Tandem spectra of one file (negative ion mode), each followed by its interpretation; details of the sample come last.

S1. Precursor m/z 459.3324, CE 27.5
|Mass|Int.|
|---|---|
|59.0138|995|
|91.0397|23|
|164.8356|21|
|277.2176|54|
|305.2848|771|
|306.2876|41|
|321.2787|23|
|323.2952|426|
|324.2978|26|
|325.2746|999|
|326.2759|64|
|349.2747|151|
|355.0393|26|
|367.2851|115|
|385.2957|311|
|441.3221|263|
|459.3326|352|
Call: Composition C25H47O7-; not identified further. Estimated probability 1.00.
Annotated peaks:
  459.3326 C25H47O7- precursor
  441.3221 C25H45O6-
  385.2957 C22H41O5-
  367.2851 C22H39O4-
  349.2747 C22H37O3-
  325.2746 C20H37O3-
  323.2952 C21H39O2-
  305.2848 C21H37O-
  59.0138 C2H3O2-

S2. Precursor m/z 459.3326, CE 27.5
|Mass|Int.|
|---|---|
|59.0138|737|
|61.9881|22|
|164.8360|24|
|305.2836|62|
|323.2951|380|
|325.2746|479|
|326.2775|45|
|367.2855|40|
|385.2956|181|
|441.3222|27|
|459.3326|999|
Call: Composition C25H47O7-; not identified further. Estimated probability 1.00.
Annotated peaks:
  459.3326 C25H47O7- precursor
  385.2956 C22H41O5-
  367.2855 C22H39O4-
  325.2746 C20H37O3-
  323.2951 C21H39O2-
  59.0138 C2H3O2-

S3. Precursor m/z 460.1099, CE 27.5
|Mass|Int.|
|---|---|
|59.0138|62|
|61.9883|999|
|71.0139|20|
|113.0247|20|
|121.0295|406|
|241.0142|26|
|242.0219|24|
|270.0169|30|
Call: No annotation.

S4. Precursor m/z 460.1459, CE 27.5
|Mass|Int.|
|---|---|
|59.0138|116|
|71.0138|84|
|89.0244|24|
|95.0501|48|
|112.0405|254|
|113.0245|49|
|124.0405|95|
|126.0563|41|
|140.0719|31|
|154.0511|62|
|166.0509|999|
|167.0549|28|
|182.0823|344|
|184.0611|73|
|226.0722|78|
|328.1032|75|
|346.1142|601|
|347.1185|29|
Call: C19H26NO12-; most likely C19H27NO12 as [M-H]-. No structure assigned. Estimated probability 0.81.
Annotated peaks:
  346.1142 C14H20NO9-
  328.1032 C14H18NO8-
  226.0722 C10H12NO5-
  184.0611 C8H10NO4-
  182.0823 C9H12NO3-
  166.0509 C8H8NO3-
  154.0511 C7H8NO3-
  126.0563 C6H8NO2-
  124.0405 C6H6NO2-
  113.0245 C5H5O3-
  112.0405 C5H6NO2-
  95.0501 C6H7O-
  71.0138 C3H3O2-
  59.0138 C2H3O2-

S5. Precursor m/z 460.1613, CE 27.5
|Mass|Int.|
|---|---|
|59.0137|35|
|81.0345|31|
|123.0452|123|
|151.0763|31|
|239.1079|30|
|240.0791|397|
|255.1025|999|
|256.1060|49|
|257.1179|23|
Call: C23H26NO9- fits the precursor and fragments; [M-H]- of C23H27NO9. Structure not assigned.
Annotated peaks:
  255.1025 C16H15O3-
  240.0791 C15H12O3-•
  123.0452 C7H7O2-

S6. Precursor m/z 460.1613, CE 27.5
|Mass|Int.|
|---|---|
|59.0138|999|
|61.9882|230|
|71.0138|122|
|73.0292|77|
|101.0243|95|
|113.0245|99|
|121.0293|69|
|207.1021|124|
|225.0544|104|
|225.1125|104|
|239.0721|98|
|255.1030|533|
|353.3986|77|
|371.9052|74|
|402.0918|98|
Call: Ion formula probably C23H26NO9-. Estimated probability 0.73.
Annotated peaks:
  255.1030 C16H15O3-
  239.0721 C15H11O3-
  225.1125 C12H17O4-
  207.1021 C12H15O3-
  121.0293 C7H5O2-
  113.0245 C5H5O3-
  101.0243 C4H5O3-
  73.0292 C3H5O2-
  71.0138 C3H3O2-
  59.0138 C2H3O2-

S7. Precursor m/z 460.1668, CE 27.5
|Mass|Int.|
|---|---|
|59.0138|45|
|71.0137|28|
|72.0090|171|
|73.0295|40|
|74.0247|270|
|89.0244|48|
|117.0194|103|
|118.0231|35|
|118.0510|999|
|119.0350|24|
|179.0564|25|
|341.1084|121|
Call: Ion formula probably C16H30NO14-. Estimated probability 0.57.
Annotated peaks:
  341.1084 C12H21O11-
  118.0510 C4H8NO3-
  117.0194 C4H5O4-
  89.0244 C3H5O3-
  74.0247 C2H4NO2-
  73.0295 C3H5O2-
  72.0090 C2H2NO2-
  59.0138 C2H3O2-

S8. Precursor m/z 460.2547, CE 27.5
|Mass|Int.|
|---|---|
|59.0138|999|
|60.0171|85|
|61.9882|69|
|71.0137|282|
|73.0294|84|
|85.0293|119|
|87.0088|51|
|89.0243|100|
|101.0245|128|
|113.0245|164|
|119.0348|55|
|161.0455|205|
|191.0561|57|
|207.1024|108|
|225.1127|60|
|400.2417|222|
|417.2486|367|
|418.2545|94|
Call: Composition C22H38NO9-; not identified further. Estimated probability 0.97.
Annotated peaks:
  417.2486 C21H37O8-
  225.1127 C12H17O4-
  207.1024 C12H15O3-
  191.0561 C7H11O6-
  161.0455 C6H9O5-
  119.0348 C4H7O4-
  113.0245 C5H5O3-
  101.0245 C4H5O3-
  89.0243 C3H5O3-
  87.0088 C3H3O3-
  85.0293 C4H5O2-
  73.0294 C3H5O2-
  71.0137 C3H3O2-
  59.0138 C2H3O2-

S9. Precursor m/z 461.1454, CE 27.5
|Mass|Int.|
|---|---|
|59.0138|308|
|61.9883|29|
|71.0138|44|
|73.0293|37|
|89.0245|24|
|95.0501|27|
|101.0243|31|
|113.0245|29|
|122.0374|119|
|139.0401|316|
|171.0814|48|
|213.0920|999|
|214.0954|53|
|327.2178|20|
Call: C23H25O10-; most likely C23H26O10 as [M-H]-. No structure assigned. Class: Stilbenes. Estimated probability 0.97.
Annotated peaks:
  213.0920 C14H13O2-
  171.0814 C12H11O-
  139.0401 C7H7O3-
  122.0374 C7H6O2-•
  71.0138 C3H3O2-
  59.0138 C2H3O2-
Ranked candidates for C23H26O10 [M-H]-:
  O=C(O)CC(=O)OCC1OC(Oc2cc(O)cc(CCc3ccccc3)c2)C(O)C(O)C1O (in silico) 0.11
  not listed 0.89

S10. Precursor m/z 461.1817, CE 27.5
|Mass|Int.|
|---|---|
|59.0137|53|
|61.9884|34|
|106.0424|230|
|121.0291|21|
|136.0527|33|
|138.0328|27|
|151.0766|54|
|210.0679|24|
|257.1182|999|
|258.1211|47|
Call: C24H29O9-; most likely C24H30O9 as [M-H]-. No structure assigned. Class: Stilbenes. Estimated probability 0.95.
Annotated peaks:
  257.1182 C16H17O3-
  151.0766 C9H11O2-
  106.0424 C7H6O-•
  59.0137 C2H3O2-

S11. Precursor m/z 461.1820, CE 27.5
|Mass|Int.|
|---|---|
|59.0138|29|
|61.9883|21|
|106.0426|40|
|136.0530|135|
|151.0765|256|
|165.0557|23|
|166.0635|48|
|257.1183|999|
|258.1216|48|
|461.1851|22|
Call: C24H29O9-; most likely C24H30O9 as [M-H]-. No structure assigned. Class: Stilbenes. Estimated probability 0.96.
Annotated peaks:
  461.1851 C24H29O9- precursor
  257.1183 C16H17O3-
  151.0765 C9H11O2-
  136.0530 C8H8O2-•

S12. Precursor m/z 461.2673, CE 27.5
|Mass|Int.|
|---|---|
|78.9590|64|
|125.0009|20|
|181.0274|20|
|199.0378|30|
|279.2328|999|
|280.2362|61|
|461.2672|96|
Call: C23H42O7P-; most likely C23H43O7P as [M-H]-. No structure assigned. Class: Glycerophospholipids. Estimated probability 0.99.
Annotated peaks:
  461.2672 C23H42O7P- precursor
  279.2328 C18H31O2-
  78.9590 O3P-
Ranked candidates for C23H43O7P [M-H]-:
  CCCCCC=CCC=CCCCCCCCC(=O)OCC(O)COP(=O)(O)OCC 0.50
  CCCCCC=CCC=CCCCCCCCC(=O)OC(CO)COP(=O)(O)OCC (in silico) 0.04
  not listed 0.46

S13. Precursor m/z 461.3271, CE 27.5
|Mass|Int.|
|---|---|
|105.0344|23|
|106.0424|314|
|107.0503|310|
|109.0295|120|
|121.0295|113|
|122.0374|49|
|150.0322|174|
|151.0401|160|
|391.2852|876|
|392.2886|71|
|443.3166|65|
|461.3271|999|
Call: C28H45O5-; most likely C28H46O5 as [M-H]-. No structure assigned. Estimated probability 0.98.
Annotated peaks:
  461.3271 C28H45O5- precursor
  443.3166 C28H43O4-
  391.2852 C24H39O4-
  151.0401 C8H7O3-
  150.0322 C8H6O3-•
  121.0295 C7H5O2-
  109.0295 C6H5O2-
  107.0503 C7H7O-
  106.0424 C7H6O-•

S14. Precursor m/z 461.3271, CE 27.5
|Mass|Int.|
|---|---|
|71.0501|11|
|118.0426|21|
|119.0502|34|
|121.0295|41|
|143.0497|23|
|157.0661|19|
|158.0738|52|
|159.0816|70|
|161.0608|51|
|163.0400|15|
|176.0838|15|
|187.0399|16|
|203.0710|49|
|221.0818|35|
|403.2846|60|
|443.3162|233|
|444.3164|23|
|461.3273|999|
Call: C28H45O5-; most likely C28H46O5 as [M-H]-. No structure assigned. Estimated probability 0.99.
Annotated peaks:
  461.3273 C28H45O5- precursor
  443.3162 C28H43O4-
  403.2846 C25H39O4-
  221.0818 C12H13O4-
  203.0710 C12H11O3-
  187.0399 C11H7O3-
  163.0400 C9H7O3-
  161.0608 C10H9O2-
  159.0816 C11H11O-
  158.0738 C11H10O-•
  157.0661 C11H9O-
  143.0497 C10H7O-
  121.0295 C7H5O2-
  119.0502 C8H7O-
  71.0501 C4H7O-

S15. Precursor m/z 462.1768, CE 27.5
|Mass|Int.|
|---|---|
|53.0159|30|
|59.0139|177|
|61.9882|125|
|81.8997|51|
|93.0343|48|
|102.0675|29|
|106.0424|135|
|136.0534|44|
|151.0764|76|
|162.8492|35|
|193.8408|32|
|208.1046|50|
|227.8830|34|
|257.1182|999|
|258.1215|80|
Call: No confident match or formula.

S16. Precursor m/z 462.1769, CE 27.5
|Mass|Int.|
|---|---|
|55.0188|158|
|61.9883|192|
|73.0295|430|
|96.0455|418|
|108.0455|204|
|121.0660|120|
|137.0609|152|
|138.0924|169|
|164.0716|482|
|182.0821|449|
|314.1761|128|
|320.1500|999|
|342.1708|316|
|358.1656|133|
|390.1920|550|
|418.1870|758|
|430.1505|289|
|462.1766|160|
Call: Ion formula probably C23H28NO9-. Estimated probability 0.82.
Annotated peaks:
  462.1766 C23H28NO9- precursor
  430.1505 C22H24NO8-
  418.1870 C22H28NO7-
  390.1920 C21H28NO6-
  358.1656 C20H24NO5-
  342.1708 C20H24NO4-
  320.1500 C17H22NO5-
  314.1761 C19H24NO3-
  182.0821 C9H12NO3-
  164.0716 C9H10NO2-
  138.0924 C8H12NO-
  137.0609 C8H9O2-
  121.0660 C8H9O-
  108.0455 C6H6NO-
  96.0455 C5H6NO-
  73.0295 C3H5O2-
  55.0188 C3H3O-

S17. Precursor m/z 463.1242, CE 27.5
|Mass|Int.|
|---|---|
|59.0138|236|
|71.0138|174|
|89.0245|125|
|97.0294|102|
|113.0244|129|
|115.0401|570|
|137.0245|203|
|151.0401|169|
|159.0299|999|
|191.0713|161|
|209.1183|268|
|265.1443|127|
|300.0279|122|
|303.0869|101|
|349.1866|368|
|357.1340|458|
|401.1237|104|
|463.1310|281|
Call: C22H23O11-; most likely C22H24O11 as [M-H]-. No structure assigned. Estimated probability 0.77.
Annotated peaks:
  401.1237 C21H21O8-
  357.1340 C20H21O6-
  303.0869 C16H15O6-
  300.0279 C15H8O7-•
  209.1183 C12H17O3-
  191.0713 C11H11O3-
  159.0299 C6H7O5-
  151.0401 C8H7O3-
  137.0245 C7H5O3-
  115.0401 C5H7O3-
  113.0244 C5H5O3-
  97.0294 C5H5O2-
  89.0245 C3H5O3-
  71.0138 C3H3O2-
  59.0138 C2H3O2-

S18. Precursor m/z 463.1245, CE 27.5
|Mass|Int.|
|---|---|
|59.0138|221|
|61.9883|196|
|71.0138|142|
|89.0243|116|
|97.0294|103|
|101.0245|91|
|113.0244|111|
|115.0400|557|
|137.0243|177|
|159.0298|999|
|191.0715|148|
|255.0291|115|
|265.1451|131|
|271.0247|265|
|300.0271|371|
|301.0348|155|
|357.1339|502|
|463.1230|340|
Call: Ion formula probably C22H23O11-. Estimated probability 0.79.
Annotated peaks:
  463.1230 C22H23O11- precursor
  357.1339 C20H21O6-
  301.0348 C15H9O7-
  300.0271 C15H8O7-•
  191.0715 C11H11O3-
  159.0298 C6H7O5-
  137.0243 C7H5O3-
  115.0400 C5H7O3-
  113.0244 C5H5O3-
  101.0245 C4H5O3-
  97.0294 C5H5O2-
  89.0243 C3H5O3-
  71.0138 C3H3O2-
  59.0138 C2H3O2-

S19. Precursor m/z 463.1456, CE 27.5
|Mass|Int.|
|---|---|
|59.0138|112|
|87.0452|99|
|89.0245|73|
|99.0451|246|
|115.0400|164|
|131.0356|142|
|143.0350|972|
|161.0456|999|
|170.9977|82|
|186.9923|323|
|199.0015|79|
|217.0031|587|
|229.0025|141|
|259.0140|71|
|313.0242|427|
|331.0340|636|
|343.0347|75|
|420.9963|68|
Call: Composition C19H27O13-; not identified further. Estimated probability 0.95.
Annotated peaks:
  161.0456 C6H9O5-
  143.0350 C6H7O4-
  131.0356 C5H7O4-
  115.0400 C5H7O3-
  99.0451 C5H7O2-
  89.0245 C3H5O3-
  87.0452 C4H7O2-
  59.0138 C2H3O2-

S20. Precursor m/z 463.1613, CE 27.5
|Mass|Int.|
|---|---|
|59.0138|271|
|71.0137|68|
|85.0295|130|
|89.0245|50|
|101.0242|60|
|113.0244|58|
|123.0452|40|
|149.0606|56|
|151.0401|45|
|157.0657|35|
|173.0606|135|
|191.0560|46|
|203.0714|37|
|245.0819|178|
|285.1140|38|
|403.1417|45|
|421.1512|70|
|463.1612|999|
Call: Composition C23H27O10-; not identified further. Estimated probability 0.97.
Annotated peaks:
  463.1612 C23H27O10- precursor
  421.1512 C21H25O9-
  285.1140 C17H17O4-
  245.0819 C14H13O4-
  203.0714 C12H11O3-
  191.0560 C7H11O6-
  173.0606 C11H9O2-
  157.0657 C11H9O-
  151.0401 C8H7O3-
  149.0606 C9H9O2-
  123.0452 C7H7O2-
  113.0244 C5H5O3-
  101.0242 C4H5O3-
  89.0245 C3H5O3-
  85.0295 C4H5O2-
  71.0137 C3H3O2-
  59.0138 C2H3O2-

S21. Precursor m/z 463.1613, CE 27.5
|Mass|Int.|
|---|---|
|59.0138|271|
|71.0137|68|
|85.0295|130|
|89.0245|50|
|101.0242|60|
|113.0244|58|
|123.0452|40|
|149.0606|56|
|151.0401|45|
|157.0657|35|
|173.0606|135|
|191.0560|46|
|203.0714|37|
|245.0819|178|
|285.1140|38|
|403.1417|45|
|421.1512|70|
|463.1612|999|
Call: Composition C23H27O10-; not identified further. Estimated probability 0.97.
Annotated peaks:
  463.1612 C23H27O10- precursor
  421.1512 C21H25O9-
  285.1140 C17H17O4-
  245.0819 C14H13O4-
  203.0714 C12H11O3-
  191.0560 C7H11O6-
  173.0606 C11H9O2-
  157.0657 C11H9O-
  151.0401 C8H7O3-
  149.0606 C9H9O2-
  123.0452 C7H7O2-
  113.0244 C5H5O3-
  101.0242 C4H5O3-
  89.0245 C3H5O3-
  85.0295 C4H5O2-
  71.0137 C3H3O2-
  59.0138 C2H3O2-

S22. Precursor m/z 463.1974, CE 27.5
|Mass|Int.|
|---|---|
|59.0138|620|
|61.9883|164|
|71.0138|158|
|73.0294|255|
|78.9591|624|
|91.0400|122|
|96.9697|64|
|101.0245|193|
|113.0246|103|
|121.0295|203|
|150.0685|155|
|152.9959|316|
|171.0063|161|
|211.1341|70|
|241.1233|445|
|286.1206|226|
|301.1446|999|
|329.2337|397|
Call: Composition C24H31O9-; not identified further. Estimated probability 0.97.
Annotated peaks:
  301.1446 C18H21O4-
  286.1206 C17H18O4-•
  241.1233 C16H17O2-
  211.1341 C12H19O3-
  150.0685 C9H10O2-•
  121.0295 C7H5O2-
  113.0246 C5H5O3-
  101.0245 C4H5O3-
  91.0400 C3H7O3-
  73.0294 C3H5O2-
  71.0138 C3H3O2-
  59.0138 C2H3O2-

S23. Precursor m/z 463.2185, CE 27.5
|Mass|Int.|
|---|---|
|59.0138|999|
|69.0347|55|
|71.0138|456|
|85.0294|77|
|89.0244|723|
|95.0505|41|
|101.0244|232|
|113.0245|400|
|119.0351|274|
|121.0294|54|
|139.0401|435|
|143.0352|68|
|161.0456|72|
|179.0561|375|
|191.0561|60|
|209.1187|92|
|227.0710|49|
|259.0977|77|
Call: Composition C21H35O11-; not identified further. Class: Prenol lipids. Estimated probability 0.99.
Annotated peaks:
  227.0710 C14H11O3-
  209.1187 C12H17O3-
  191.0561 C7H11O6-
  179.0561 C6H11O6-
  161.0456 C6H9O5-
  143.0352 C6H7O4-
  139.0401 C7H7O3-
  121.0294 C7H5O2-
  119.0351 C4H7O4-
  113.0245 C5H5O3-
  101.0244 C4H5O3-
  95.0505 C6H7O-
  89.0244 C3H5O3-
  85.0294 C4H5O2-
  71.0138 C3H3O2-
  69.0347 C4H5O-
  59.0138 C2H3O2-

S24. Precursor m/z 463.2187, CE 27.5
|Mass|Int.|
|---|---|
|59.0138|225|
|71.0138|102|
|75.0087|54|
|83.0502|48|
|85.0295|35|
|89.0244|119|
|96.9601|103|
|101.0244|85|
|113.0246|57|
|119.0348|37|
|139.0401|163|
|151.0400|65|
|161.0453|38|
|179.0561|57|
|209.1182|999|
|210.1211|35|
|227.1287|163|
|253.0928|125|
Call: Composition C21H35O11-; not identified further. Estimated probability 0.98.
Annotated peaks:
  253.0928 C9H17O8-
  227.1287 C12H19O4-
  209.1182 C12H17O3-
  179.0561 C6H11O6-
  151.0400 C8H7O3-
  139.0401 C7H7O3-
  113.0246 C5H5O3-
  101.0244 C4H5O3-
  89.0244 C3H5O3-
  83.0502 C5H7O-
  75.0087 C2H3O3-
  71.0138 C3H3O2-
  59.0138 C2H3O2-

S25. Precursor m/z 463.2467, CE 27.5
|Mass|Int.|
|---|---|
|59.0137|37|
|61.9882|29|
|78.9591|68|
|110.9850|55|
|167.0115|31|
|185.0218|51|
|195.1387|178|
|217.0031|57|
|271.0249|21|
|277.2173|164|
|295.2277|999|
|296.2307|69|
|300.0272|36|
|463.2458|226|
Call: C22H40O8P-; most likely C22H41O8P as [M-H]-. No structure assigned. Class: Glycerophospholipids. Estimated probability 0.84.
Annotated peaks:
  463.2458 C22H40O8P- precursor
  295.2277 C18H31O3-
  277.2173 C18H29O2-
  195.1387 C12H19O2-
  185.0218 C4H10O6P-
  110.9850 CH4O4P-
  78.9591 O3P-
Ranked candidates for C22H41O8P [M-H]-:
  CCCCCC1OC1CC=CCCCCCCCC(=O)OCC(O)COP(=O)(O)OC (in silico) 0.17
  CCCCCC(O)C=CC=CCCCCCCCC(=O)OC(CO)COP(=O)(O)OC (in silico) 0.03
  not listed 0.80

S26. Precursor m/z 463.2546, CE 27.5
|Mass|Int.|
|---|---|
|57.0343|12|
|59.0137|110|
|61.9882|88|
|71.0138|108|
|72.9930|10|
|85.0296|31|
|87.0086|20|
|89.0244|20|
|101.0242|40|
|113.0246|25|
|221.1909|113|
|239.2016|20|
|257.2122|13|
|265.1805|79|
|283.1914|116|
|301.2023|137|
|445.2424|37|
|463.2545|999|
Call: Composition C22H39O10-; not identified further. Estimated probability 1.00.
Annotated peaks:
  463.2545 C22H39O10- precursor
  301.2023 C16H29O5-
  283.1914 C16H27O4-
  265.1805 C16H25O3-
  257.2122 C15H29O3-
  239.2016 C15H27O2-
  221.1909 C15H25O-
  113.0246 C5H5O3-
  101.0242 C4H5O3-
  89.0244 C3H5O3-
  87.0086 C3H3O3-
  85.0296 C4H5O2-
  72.9930 C2HO3-
  71.0138 C3H3O2-
  59.0137 C2H3O2-
  57.0343 C3H5O-

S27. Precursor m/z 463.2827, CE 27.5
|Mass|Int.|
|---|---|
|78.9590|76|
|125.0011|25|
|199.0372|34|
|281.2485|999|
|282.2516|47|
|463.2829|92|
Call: C23H44O7P-; most likely C23H45O7P as [M-H]-. No structure assigned. Class: Glycerophospholipids. Estimated probability 0.99.
Annotated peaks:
  463.2829 C23H44O7P- precursor
  281.2485 C18H33O2-
  78.9590 O3P-
Ranked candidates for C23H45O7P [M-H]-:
  CCCCCCCCC=CCCCCCCCC(=O)OCC(O)COP(=O)(O)OCC 0.49
  CCCCCCCCC=CCCCCCCCC(=O)OC(CO)COP(=O)(O)OCC (in silico) 0.05
  not listed 0.46

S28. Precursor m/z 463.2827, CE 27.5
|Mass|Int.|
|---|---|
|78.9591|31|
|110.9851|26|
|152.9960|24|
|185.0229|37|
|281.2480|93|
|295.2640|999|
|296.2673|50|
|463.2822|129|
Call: C23H44O7P-; most likely C23H45O7P as [M-H]-. No structure assigned. Class: Glycerophospholipids. Estimated probability 0.93.
Annotated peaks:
  463.2822 C23H44O7P- precursor
  295.2640 C19H35O2-
  281.2480 C18H33O2-

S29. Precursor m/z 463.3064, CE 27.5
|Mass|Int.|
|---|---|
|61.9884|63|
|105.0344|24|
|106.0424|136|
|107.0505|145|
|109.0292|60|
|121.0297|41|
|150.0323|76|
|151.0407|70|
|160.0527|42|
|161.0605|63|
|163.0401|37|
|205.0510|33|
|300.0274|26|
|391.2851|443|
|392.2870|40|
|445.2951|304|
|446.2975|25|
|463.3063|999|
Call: Composition C27H43O6-; not identified further. Estimated probability 0.99.
Annotated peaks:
  463.3063 C27H43O6- precursor
  445.2951 C27H41O5-
  391.2851 C24H39O4-
  205.0510 C11H9O4-
  163.0401 C9H7O3-
  161.0605 C10H9O2-
  151.0407 C8H7O3-
  150.0323 C8H6O3-•
  121.0297 C7H5O2-
  109.0292 C6H5O2-
  107.0505 C7H7O-
  106.0424 C7H6O-•
  105.0344 C7H5O-

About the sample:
Study organism: Stemona japonica
MS platform: Q Exactive
Title: Reference metabolome of Stemona japonica, several tissues, redundant spectra removed
